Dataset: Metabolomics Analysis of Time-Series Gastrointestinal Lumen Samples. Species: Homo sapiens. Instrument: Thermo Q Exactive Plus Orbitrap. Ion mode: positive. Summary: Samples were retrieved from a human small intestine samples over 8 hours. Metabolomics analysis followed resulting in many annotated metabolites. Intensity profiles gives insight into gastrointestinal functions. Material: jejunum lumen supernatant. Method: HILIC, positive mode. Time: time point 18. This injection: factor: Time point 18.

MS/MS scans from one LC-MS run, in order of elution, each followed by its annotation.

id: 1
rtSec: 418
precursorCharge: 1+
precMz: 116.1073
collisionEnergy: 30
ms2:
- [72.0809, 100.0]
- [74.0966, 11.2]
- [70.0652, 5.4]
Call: Composition C6H14NO+; not identified further.
Assigned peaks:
70.0652 C4H8N+
72.0809 C4H10N+
74.0966 C4H12N+

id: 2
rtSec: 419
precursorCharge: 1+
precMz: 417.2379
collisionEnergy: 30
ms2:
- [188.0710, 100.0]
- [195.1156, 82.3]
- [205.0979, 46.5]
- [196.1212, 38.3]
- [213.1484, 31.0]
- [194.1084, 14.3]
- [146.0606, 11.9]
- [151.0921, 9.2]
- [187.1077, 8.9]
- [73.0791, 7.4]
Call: No confident match or formula.

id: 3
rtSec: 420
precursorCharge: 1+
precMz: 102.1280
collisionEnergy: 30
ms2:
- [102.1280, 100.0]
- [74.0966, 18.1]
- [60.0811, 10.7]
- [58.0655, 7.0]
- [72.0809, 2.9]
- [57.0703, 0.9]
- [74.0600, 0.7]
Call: Composition C6H16N+; not identified further. Likely class: Organonitrogen compounds.
Assigned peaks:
57.0703 C4H9+
58.0655 C3H8N+
60.0811 C3H10N+
72.0809 C4H10N+
74.0966 C4H12N+
102.1280 precursor

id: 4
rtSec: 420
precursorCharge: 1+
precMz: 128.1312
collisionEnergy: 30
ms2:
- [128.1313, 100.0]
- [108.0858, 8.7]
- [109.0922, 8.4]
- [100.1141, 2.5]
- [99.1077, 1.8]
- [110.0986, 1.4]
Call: Unassigned.

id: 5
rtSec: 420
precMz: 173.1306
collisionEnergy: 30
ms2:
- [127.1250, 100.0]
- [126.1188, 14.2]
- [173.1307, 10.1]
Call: Not annotated.

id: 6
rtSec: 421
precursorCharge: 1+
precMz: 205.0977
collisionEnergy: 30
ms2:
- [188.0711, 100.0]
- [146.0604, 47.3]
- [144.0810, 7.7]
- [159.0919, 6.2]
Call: Putatively Tryptophan (C11H12N2O2, [M+H]+): NC(Cc1c[nH]c2ccccc12)C(=O)O The isomer O=C(O)CNCc1c[nH]c2ccccc12 fits about as well. Compound class: Organoheterocyclic compounds / Indoles and derivatives. Co-elutes with 2, which gives this ion as a fragment: possibly formed in the source.
Assigned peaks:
144.0810 C10H10N+
146.0604 C9H8NO+
159.0919 C10H11N2+
188.0711 C11H10NO2+

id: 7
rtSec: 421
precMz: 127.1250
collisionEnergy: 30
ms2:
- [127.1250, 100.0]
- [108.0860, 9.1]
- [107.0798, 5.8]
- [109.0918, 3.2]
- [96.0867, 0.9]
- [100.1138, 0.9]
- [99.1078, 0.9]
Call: No annotation.

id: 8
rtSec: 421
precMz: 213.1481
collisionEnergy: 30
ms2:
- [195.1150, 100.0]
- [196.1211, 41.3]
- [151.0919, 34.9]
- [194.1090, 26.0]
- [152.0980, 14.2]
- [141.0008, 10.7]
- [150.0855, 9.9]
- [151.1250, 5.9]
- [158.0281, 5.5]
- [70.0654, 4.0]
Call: Unassigned.

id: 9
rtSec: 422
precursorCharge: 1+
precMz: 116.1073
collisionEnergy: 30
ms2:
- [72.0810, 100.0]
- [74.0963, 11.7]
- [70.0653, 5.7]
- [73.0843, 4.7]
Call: Composition C6H14NO+; not identified further.
Assigned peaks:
70.0653 C4H8N+
72.0810 C4H10N+
74.0963 C4H12N+

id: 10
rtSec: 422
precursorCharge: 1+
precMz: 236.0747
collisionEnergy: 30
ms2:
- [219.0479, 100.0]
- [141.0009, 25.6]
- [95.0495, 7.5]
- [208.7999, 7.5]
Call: Best structure, with high confidence: Diphenylsulfone, O=S(=O)(c1ccccc1)c1ccccc1 (C12H10O2S, [M+NH4]+). Likely class: Benzene and substituted derivatives.
Assigned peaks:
95.0495 C6H7O+
141.0009 C6H5O2S+
219.0479 C12H11O2S+
Chance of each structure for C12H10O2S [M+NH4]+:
Diphenylsulfone, O=S(=O)(c1ccccc1)c1ccccc1 0.95
something else 0.05

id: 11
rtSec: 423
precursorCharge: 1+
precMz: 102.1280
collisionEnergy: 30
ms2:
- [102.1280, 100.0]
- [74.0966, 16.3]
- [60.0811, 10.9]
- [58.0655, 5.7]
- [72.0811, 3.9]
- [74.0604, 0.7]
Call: Composition C6H16N+; not identified further. Likely class: Organonitrogen compounds.
Assigned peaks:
58.0655 C3H8N+
60.0811 C3H10N+
72.0811 C4H10N+
74.0966 C4H12N+
102.1280 precursor

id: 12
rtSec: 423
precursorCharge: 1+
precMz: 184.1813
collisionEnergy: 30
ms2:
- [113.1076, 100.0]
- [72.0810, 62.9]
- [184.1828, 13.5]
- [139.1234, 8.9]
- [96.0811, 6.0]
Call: Composition C10H22N3+; not identified further.
Assigned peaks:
72.0810 C4H10N+
96.0811 C6H10N+
113.1076 C6H13N2+
139.1234 C8H15N2+
184.1828 precursor

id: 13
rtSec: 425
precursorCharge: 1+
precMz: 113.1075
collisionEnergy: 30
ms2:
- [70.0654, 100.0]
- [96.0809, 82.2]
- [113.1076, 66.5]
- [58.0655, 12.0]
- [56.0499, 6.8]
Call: Composition C6H13N2+; not identified further.
Assigned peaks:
56.0499 C3H6N+
58.0655 C3H8N+
70.0654 C4H8N+
96.0809 C6H10N+
113.1076 precursor

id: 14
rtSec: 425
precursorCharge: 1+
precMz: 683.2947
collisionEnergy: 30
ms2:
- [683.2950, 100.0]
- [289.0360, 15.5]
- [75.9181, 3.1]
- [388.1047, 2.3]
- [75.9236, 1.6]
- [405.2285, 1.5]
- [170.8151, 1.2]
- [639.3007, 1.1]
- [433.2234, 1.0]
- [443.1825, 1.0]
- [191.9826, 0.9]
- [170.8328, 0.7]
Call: No annotation.

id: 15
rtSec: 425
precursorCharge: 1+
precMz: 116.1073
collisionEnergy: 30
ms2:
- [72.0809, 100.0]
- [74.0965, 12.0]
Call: Composition C6H14NO+; not identified further.
Assigned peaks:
72.0809 C4H10N+
74.0965 C4H12N+

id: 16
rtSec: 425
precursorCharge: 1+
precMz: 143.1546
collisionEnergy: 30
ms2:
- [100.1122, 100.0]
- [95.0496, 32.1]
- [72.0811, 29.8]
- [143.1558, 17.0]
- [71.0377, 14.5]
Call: Composition C8H19N2+; not identified further.
Assigned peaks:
72.0811 C4H10N+
100.1122 C6H14N+
143.1558 precursor

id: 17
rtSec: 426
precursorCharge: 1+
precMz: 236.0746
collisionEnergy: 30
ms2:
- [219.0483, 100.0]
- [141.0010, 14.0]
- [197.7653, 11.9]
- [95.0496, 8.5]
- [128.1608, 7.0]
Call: Best structure, with high confidence: Diphenylsulfone, O=S(=O)(c1ccccc1)c1ccccc1 (C12H10O2S, [M+NH4]+). Likely class: Benzene and substituted derivatives.
Assigned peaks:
95.0496 C6H7O+
141.0010 C6H5O2S+
219.0483 C12H11O2S+
Chance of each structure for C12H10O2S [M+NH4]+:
Diphenylsulfone, O=S(=O)(c1ccccc1)c1ccccc1 0.95
something else 0.05

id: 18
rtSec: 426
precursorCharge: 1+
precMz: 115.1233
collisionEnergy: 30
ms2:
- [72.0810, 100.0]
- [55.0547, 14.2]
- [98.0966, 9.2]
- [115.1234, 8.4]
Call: Likely formula C6H14N2 ([M+H]+, ion C6H15N2+).
Assigned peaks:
55.0547 C4H7+
72.0810 C4H10N+
98.0966 C6H12N+
115.1234 precursor
Chance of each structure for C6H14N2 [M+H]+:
2,4,5-trimethylimidazolidine, CC1NC(C)C(C)N1 0.04
2-methyl-1,3-diazepane, CC1NCCCCN1 0.04
N'-ethenylbutane-1,4-diamine, C=CNCCCCN 0.04
2-(aziridin-1-yl)-2-methylpropan-1-amine, CC(C)(CN)N1CC1 0.03
something else 0.85

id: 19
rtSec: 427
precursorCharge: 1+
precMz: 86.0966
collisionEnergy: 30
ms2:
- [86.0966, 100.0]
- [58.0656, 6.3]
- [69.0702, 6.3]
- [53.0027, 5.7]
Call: Composition C5H12N+; not identified further.
Assigned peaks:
58.0656 C3H8N+
69.0702 C5H9+
86.0966 precursor

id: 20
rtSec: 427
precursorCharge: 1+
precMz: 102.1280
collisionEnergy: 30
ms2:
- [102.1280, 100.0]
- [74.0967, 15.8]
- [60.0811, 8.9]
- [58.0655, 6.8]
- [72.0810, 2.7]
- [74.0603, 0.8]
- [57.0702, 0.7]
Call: Composition C6H16N+; not identified further. Likely class: Organonitrogen compounds.
Assigned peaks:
57.0702 C4H9+
58.0655 C3H8N+
60.0811 C3H10N+
72.0810 C4H10N+
74.0967 C4H12N+
102.1280 precursor

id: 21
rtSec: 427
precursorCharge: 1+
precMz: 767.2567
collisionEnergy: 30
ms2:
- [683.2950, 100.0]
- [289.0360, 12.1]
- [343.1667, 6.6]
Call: Unassigned.

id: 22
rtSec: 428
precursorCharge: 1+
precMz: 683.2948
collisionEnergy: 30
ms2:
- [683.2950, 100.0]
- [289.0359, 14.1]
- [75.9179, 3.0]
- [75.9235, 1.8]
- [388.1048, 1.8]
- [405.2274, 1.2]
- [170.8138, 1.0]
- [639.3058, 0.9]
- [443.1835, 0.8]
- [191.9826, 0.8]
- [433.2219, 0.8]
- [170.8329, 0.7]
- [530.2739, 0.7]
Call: Not annotated.

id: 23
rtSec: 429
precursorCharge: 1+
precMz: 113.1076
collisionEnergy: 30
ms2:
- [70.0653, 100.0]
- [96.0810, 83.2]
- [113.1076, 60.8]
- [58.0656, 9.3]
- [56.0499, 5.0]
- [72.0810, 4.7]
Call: Composition C6H13N2+; not identified further.
Assigned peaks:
56.0499 C3H6N+
58.0656 C3H8N+
70.0653 C4H8N+
72.0810 C4H10N+
96.0810 C6H10N+
113.1076 precursor

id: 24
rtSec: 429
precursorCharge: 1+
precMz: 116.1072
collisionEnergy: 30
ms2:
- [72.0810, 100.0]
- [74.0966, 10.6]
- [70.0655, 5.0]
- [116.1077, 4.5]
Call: Composition C6H14NO+; not identified further.
Assigned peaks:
70.0655 C4H8N+
72.0810 C4H10N+
74.0966 C4H12N+
116.1077 precursor

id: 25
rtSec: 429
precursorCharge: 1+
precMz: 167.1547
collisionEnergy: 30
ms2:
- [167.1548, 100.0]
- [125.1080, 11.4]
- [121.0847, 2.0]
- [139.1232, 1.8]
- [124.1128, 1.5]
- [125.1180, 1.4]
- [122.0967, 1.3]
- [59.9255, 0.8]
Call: Composition C10H19N2+; not identified further.
Assigned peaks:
122.0967 C8H12N+
124.1128 C8H14N+
125.1080 C7H13N2+
139.1232 C8H15N2+
167.1548 precursor

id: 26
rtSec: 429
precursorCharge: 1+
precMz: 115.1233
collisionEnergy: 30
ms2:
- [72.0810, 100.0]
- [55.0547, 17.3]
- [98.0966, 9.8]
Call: Likely formula C6H14N2 ([M+H]+, ion C6H15N2+).
Assigned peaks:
55.0547 C4H7+
72.0810 C4H10N+
98.0966 C6H12N+
Chance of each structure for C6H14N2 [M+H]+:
2,4,5-trimethylimidazolidine, CC1NC(C)C(C)N1 0.04
2-methyl-1,3-diazepane, CC1NCCCCN1 0.04
N'-ethenylbutane-1,4-diamine, C=CNCCCCN 0.04
2-(aziridin-1-yl)-2-methylpropan-1-amine, CC(C)(CN)N1CC1 0.03
something else 0.85

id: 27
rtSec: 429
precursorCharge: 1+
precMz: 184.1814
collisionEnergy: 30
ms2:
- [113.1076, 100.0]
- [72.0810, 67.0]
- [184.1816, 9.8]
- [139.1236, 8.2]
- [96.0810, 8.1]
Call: Composition C10H22N3+; not identified further.
Assigned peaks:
72.0810 C4H10N+
96.0810 C6H10N+
113.1076 C6H13N2+
139.1236 C8H15N2+
184.1816 precursor

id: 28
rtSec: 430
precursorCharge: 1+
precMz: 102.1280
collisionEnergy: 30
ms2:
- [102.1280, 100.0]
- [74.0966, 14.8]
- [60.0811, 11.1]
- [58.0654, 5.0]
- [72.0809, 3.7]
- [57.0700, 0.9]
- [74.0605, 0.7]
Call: Composition C6H16N+; not identified further. Likely class: Organonitrogen compounds.
Assigned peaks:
57.0700 C4H9+
58.0654 C3H8N+
60.0811 C3H10N+
72.0809 C4H10N+
74.0966 C4H12N+
102.1280 precursor

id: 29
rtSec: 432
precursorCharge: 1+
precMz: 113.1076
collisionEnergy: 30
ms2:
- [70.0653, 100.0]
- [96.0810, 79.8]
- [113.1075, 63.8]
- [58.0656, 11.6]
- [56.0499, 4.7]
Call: Composition C6H13N2+; not identified further.
Assigned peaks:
56.0499 C3H6N+
58.0656 C3H8N+
70.0653 C4H8N+
96.0810 C6H10N+
113.1075 precursor
